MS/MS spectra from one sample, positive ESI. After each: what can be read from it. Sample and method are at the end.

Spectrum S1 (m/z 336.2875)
major (> 15 %):
336.2874 [precursor] / 116.1062 [C6H14NO+] / 98.0958 [C6H12N+]
minor (≤ 15 %):
318.2769 [C21H36NO+] / 81.0694
Result: C21H38NO2+; most likely C21H37NO2 as [M+H]+. No structure assigned. Estimated probability 0.97. It comes off at 8.4 min.

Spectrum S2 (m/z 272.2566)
major (> 15 %):
272.2569 [precursor] / 104.0699 [C4H10NO2+]
minor (≤ 15 %):
195.1368 / 255.1578 / 254.2470 [C16H32NO+] / 85.1006 [C6H13+] / 95.0849 [C7H11+] / 151.1477 / 109.1008 / 209.1514 / 218.1546
Result: The ion is C16H34NO2+. Estimated probability 0.96. It comes off at 8.4 min.
Ranked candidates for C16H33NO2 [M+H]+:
- 2-(Dodecyldimethylammonio)acetate, CCCCCCCCCCCC[N+](C)(C)CC(=O)[O-] 0.40
- not listed 0.60

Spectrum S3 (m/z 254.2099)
major (> 15 %):
254.2102 [precursor] / 208.2047 [C14H26N+] / 109.1005 [C8H13+] / 95.0850 [C7H11+] / 191.1784 [C14H23+]
minor (≤ 15 %):
81.0696 [C6H9+] / 121.1007 [C9H13+] / 135.1162 [C10H15+] / 83.0852 [C6H11+] / 152.1427 [C10H18N+] / 138.1269 [C9H16N+] / 107.0846 [C8H11+] / 166.1584 [C11H20N+] / 87.0435 [C4H7O2+] / 93.0694 [C7H9+] / 90.9761 / 97.1009 [C7H13+] / 124.1116 [C8H14N+] / 100.0751 [C5H10NO+] / 218.1890 [C15H24N+] / 79.0538 [C6H7+] / 82.9446 / 133.0043 / 209.1893 [C14H25O+] / 111.1158 [C8H15+] / 83.0214
Result: The ion is C15H28NO2+. Estimated probability 0.99. It comes off at 8.5 min.

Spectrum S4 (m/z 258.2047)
major (> 15 %):
226.1788 [C13H24NO2+] / 180.1735 [C12H22N+] / 163.1471 [C12H19+]
minor (≤ 15 %):
181.1575 [C12H21O+] / 81.0695 [C6H9+] / 95.0849 [C7H11+] / 173.1314 [C13H17+] / 83.0851 [C6H11+] / 107.0848 [C8H11+] / 121.1004 [C9H13+] / 97.1005 [C7H13+] / 198.1839 [C12H24NO+] / 93.0693 [C7H9+] / 208.1679 / 97.0642
Result: The ion is C14H28NO3+. Estimated probability 1.00. It comes off at 8.7 min.

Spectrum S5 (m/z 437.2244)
major (> 15 %):
437.2244 [precursor] / 337.1362 [C12H27NaO7P+]
minor (≤ 15 %):
157.0826 [C6H14NaO3+] / 237.0482 [C6H15NaO6P+] / 146.9807 [C2H5NaO4P+] / 221.0538 [C6H15NaO5P+] / 219.0383 [C6H13NaO5P+] / 321.1405 / 135.0795 [C9H11O+] / 203.0418 / 139.0716 [C6H12NaO2+] / 164.9913 [C2H7NaO5P+] / 120.9655 / 165.0656
Result: C18H39NaO8P+; most likely C18H39O8P as [M+Na]+. No structure assigned. Estimated probability 0.97. It comes off at 8.7 min.
Ranked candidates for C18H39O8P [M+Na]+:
- bis(2-butoxyethyl) 2-(4-hydroxybutoxy)ethyl phosphate, CCCCOCCOP(=O)(OCCOCCCC)OCCOCCCCO 0.35
- bis(2-butoxyethyl) 2-(3-hydroxybutoxy)ethyl phosphate, CCCCOCCOP(=O)(OCCOCCCC)OCCOCCC(C)O 0.25
- bis(2-butoxyethyl) 2-(2-hydroxybutoxy)ethyl phosphate, CCCCOCCOP(=O)(OCCOCCCC)OCCOCC(O)CC (in silico) 0.04
- not listed 0.36

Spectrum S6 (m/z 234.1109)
major (> 15 %):
173.0950 [C12H13O+] / 234.1107 [precursor] / 135.0795 [C9H11O+] / 161.0953 [C11H13O+] / 147.0794 [C10H11O+] / 100.0389 [C4H6NO2+] / 107.9591 / 145.1002 [C11H13+]
minor (≤ 15 %):
107.0485 [C7H7O+] / 155.0846 [C12H11+] / 145.0640 [C10H9O+] / 117.0689 [C9H9+] / 169.9595 / 228.9597 / 210.9491 / 84.9593 / 151.9490 / 105.0691 [C8H9+] / 91.0537 [C7H7+] / 96.8638 / 177.2122
Result: C13H16NO3+; most likely C13H15NO3 as [M+H]+. No structure assigned. Class: Phenol ethers. Estimated probability 0.94. It comes off at 8.8 min.

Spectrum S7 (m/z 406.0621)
major (> 15 %):
212.9895 [C9H10BrO+]
minor (≤ 15 %):
134.0717 [C9H10O+•] / 234.1110 [C13H16NO3+] / 184.9587 [C7H6BrO+] / 173.0945
Result: The ion is C19H21BrNO4+. Estimated probability 0.99. It comes off at 8.8 min.

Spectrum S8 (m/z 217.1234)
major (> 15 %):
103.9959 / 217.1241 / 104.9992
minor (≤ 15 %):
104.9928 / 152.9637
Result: Not annotated. It comes off at 9.0 min.

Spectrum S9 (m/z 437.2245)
major (> 15 %):
437.2253 [precursor] / 337.1360 [C12H27NaO7P+] / 157.0829 [C6H14NaO3+] / 237.0486 [C6H15NaO6P+] / 146.9808 [C2H5NaO4P+]
minor (≤ 15 %):
221.0536 [C6H15NaO5P+] / 322.3531 / 279.2577 / 102.0928 / 86.0449
Result: C18H39NaO8P+; most likely C18H39O8P as [M+Na]+. No structure assigned. Class: Organic phosphoric acids and derivatives. Estimated probability 0.94. It comes off at 9.2 min.
Ranked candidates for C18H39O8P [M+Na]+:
- bis(2-butoxyethyl) 2-(4-hydroxybutoxy)ethyl phosphate, CCCCOCCOP(=O)(OCCOCCCC)OCCOCCCCO 0.19
- bis(2-butoxyethyl) 2-(3-hydroxybutoxy)ethyl phosphate, CCCCOCCOP(=O)(OCCOCCCC)OCCOCCC(C)O 0.19
- bis(2-butoxyethyl) 2-(2-hydroxybutoxy)ethyl phosphate, CCCCOCCOP(=O)(OCCOCCCC)OCCOCC(O)CC (in silico) 0.04
- not listed 0.58

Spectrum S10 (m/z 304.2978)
major (> 15 %):
304.2979 [precursor] / 91.0536 [C7H7+] / 212.2359 [C14H30N+]
Result: The ion is C21H38N+. Class: Benzene and substituted derivatives. Estimated probability 1.00. It comes off at 9.3 min.

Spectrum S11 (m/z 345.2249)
major (> 15 %):
111.0433 [C6H7O2+] / 101.0591 [C5H9O2+] / 129.0538 [C6H9O3+] / 147.0642 [C6H11O4+] / 135.0796 [C9H11O+] / 181.1575 [C12H21O+] / 163.1473 [C12H19+] / 199.1680 [C12H23O2+] / 83.0488 [C5H7O+]
minor (≤ 15 %):
81.0695 [C6H9+] / 309.2061 / 97.1006 [C7H13+] / 95.0849 [C7H11+] / 83.0852 [C6H11+] / 107.0847 [C8H11+] / 121.1006 [C9H13+] / 327.2142 [C18H31O5+] / 125.0953 [C8H13O+] / 93.0693 [C7H9+] / 97.0642 [C6H9O+] / 109.1004 [C8H13+] / 304.1934 / 111.0797 [C7H11O+] / 116.0700 / 129.0907 / 135.1149
Result: C18H33O6+; most likely C18H32O6 as [M+H]+. No structure assigned. Estimated probability 0.98. It comes off at 9.4 min.
Ranked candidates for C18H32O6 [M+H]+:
- O=C(O)CCCCCCCCCCCOC(=O)CCCCC(=O)O (in silico) 0.12
- not listed 0.88

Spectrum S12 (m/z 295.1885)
major (> 15 %):
221.1159 [C13H17O3+] / 85.0279 [C4H5O2+] / 101.0227 [C4H5O3+] / 295.1884 [precursor] / 175.1107 [C12H15O+] / 193.1211 [C12H17O2+] / 239.1262 [C13H19O4+] / 139.1107 [C9H15O+]
minor (≤ 15 %):
203.1058 / 83.0853 [C6H11+] / 133.1003 [C10H13+] / 121.1004 [C9H13+] / 165.0535 [C9H9O3+] / 161.0952 [C11H13O+] / 90.9760 / 137.0954 [C9H13O+] / 179.1051 [C11H15O2+] / 137.0591 [C8H9O2+] / 277.1790 / 81.0697 [C6H9+] / 109.1008 [C8H13+] / 277.2142 / 195.1739 [C13H23O+] / 95.0848 [C7H11+] / 119.0848 [C9H11+] / 83.0490 [C5H7O+] / 158.9632 / 249.1834
Result: C17H27O4+; most likely C17H26O4 as [M+H]+. No structure assigned. Estimated probability 0.86. It comes off at 9.5 min.

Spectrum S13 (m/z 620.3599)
major (> 15 %):
227.1263 [C12H19O4+] / 415.2304 [C21H35O8+] / 189.1107 [C9H17O4+] / 397.2195 [C21H33O7+] / 125.0953 [C8H13O+] / 97.1006 [C7H13+] / 567.3084 / 585.3259
minor (≤ 15 %):
245.1375 [C12H21O5+] / 153.0899 [C9H13O2+] / 83.0851 [C6H11+] / 379.2097 / 171.1009 [C9H15O3+] / 549.3069 / 81.0693 [C6H9+] / 603.3978 / 272.1472 [C13H22NO5+] / 591.2654 / 91.8661 / 445.8231 / 143.8582 / 141.1121
Result: Tentative composition C30H54NO12+. It comes off at 9.5 min.

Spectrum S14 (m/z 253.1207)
major (> 15 %):
235.1103 [C17H15O+] / 175.0742 [C11H11O2+] / 253.1208 [precursor]
minor (≤ 15 %):
207.0795 [C15H11O+] / 220.0857 / 105.0328 [C7H5O+] / 178.0764 / 81.0695 / 95.0848
Result: C17H17O2+; most likely C17H16O2 as [M+H]+. No structure assigned. Estimated probability 0.99. It comes off at 9.6 min.

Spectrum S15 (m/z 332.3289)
major (> 15 %):
332.3290 [precursor] / 91.0536 [C7H7+] / 240.2670 [C16H34N+]
minor (≤ 15 %):
149.0588 / 223.0633 / 225.0416
Result: The ion is C23H42N+. Class: Benzene and substituted derivatives. Estimated probability 1.00. It comes off at 9.8 min.

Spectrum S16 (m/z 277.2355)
major (> 15 %):
89.0591 / 151.0956 [C6H15O4+] / 85.1007 [C6H13+] / 133.0850
minor (≤ 15 %):
107.0694 [C4H11O3+]
Result: The ion is C15H33O4+. Class: Organooxygen compounds. Estimated probability 1.00. It comes off at 9.8 min.

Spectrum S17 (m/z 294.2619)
major (> 15 %):
89.0592 / 151.0955 [C6H15O4+] / 133.0850 / 277.2360 [C15H33O4+] / 85.1007 [C6H13+]
minor (≤ 15 %):
107.0697 [C4H11O3+] / 115.1111 [C7H15O+] / 87.0436 [C4H7O2+]
Result: C15H36NO4+; most likely C15H32O4 as [M+NH4]+. No structure assigned. Class: Organooxygen compounds. Estimated probability 0.99. It comes off at 9.8 min.
Ranked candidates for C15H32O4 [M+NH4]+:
- 2-[2-(2-nonoxyethoxy)ethoxy]ethanol, CCCCCCCCCOCCOCCOCCO 0.45
- 2-[2-[2-(7-methyloctoxy)ethoxy]ethoxy]ethanol, CC(C)CCCCCCOCCOCCOCCO 0.04
- not listed 0.51

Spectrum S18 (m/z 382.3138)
major (> 15 %):
89.0591 [C4H9O2+] / 133.0850 [C6H13O3+] / 365.2871 [C19H41O6+] / 239.1474 [C10H23O6+] / 85.1006 [C6H13+] / 98.0956
minor (≤ 15 %):
177.1108 [C8H17O4+] / 215.2000
Result: The ion is C19H44NO6+. Class: Organooxygen compounds. Estimated probability 1.00. It comes off at 9.8 min.

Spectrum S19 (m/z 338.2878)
major (> 15 %):
89.0592 / 321.2616 [C17H37O5+] / 195.1216 [C8H19O5+] / 133.0851 / 85.1008 [C6H13+]
minor (≤ 15 %):
177.1106 / 151.0956 [C6H15O4+] / 107.0694 [C4H11O3+] / 83.0853
Result: C17H40NO5+; most likely C17H36O5 as [M+NH4]+. No structure assigned. Estimated probability 1.00. It comes off at 9.8 min.
Ranked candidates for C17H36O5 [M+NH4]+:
- 2-[2-[2-(2-nonoxyethoxy)ethoxy]ethoxy]ethanol, CCCCCCCCCOCCOCCOCCOCCO 0.34
- 2-[2-[2-[2-(7-methyloctoxy)ethoxy]ethoxy]ethoxy]ethanol, CC(C)CCCCCCOCCOCCOCCOCCO 0.06
- not listed 0.60

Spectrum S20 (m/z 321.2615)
major (> 15 %):
89.0591 / 133.0850 / 85.1008 [C6H13+] / 195.1221 [C8H19O5+]
minor (≤ 15 %):
274.9041 / 107.0698 [C4H11O3+] / 84.9595 / 256.8938 / 212.9037 / 95.0850 [C7H11+] / 83.0852 [C6H11+] / 184.8888 / 158.0249
Result: C17H37O5+; most likely C17H36O5 as [M+H]+. No structure assigned. Class: Organooxygen compounds. Estimated probability 0.97. It comes off at 9.8 min.
Ranked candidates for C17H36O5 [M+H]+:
- 2-[2-[2-(2-nonoxyethoxy)ethoxy]ethoxy]ethanol, CCCCCCCCCOCCOCCOCCOCCO 0.49
- 2-[2-[2-[2-(7-methyloctoxy)ethoxy]ethoxy]ethoxy]ethanol, CC(C)CCCCCCOCCOCCOCCOCCO 0.04
- 2-[2-[2-[2-(2-methyloctoxy)ethoxy]ethoxy]ethoxy]ethanol, CCCCCCC(C)COCCOCCOCCOCCO 0.04
- 2-[2-[2-[2-(3-methyloctoxy)ethoxy]ethoxy]ethoxy]ethanol, CCCCCC(C)CCOCCOCCOCCOCCO 0.04
- 2-[2-[2-[2-(6-methyloctoxy)ethoxy]ethoxy]ethoxy]ethanol, CCC(C)CCCCCOCCOCCOCCOCCO 0.03
- not listed 0.36

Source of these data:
Acquired on: Q Exactive
Run type: blank
Dataset: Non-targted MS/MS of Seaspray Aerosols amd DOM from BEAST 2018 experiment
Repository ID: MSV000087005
